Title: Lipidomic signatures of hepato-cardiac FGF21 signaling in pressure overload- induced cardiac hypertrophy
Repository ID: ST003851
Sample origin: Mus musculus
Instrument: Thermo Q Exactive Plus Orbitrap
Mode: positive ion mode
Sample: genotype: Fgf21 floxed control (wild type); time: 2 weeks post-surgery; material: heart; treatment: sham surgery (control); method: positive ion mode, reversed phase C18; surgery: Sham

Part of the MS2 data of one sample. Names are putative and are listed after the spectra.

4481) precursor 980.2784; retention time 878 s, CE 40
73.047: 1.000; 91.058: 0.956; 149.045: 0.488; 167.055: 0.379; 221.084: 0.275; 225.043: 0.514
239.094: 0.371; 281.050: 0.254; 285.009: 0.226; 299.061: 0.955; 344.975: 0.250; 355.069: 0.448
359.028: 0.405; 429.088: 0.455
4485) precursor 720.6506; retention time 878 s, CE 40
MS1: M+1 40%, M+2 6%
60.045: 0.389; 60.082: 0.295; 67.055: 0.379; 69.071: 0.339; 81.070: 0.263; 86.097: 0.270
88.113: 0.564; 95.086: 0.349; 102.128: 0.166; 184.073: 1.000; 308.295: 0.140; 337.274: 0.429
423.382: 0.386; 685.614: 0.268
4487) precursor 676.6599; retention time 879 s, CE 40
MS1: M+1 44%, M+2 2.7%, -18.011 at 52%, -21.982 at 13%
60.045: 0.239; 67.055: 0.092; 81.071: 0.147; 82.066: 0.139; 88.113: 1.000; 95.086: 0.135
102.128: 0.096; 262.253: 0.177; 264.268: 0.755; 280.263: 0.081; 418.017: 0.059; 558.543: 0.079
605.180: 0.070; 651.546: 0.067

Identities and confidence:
4481 (980.2784): Not annotated.
4485 (720.6506): Precursor ion composition C45H86NO5+; no structure assigned.
Assigned peaks: 67.055 = C5H7+; 69.071 = C5H9+; 81.070 = C6H9+; 95.086 = C7H11+; 184.073 = C9H12O4+•; 308.295 = C20H38NO+; 337.274 = C21H37O3+; 685.614 = C45H81O4+ (loss of H2O + NH3)
4487 (676.6599): Composition C44H86NO3+; not identified further. (p = 0.99).
Assigned peaks: 60.045 = C2H6NO+; 67.055 = C5H7+; 81.071 = C6H9+; 82.066 = C5H8N+; 88.113 = C5H14N+; 95.086 = C7H11+; 102.128 = C6H16N+; 262.253 = C18H32N+; 264.268 = C18H34N+; 280.263 = C18H34NO+
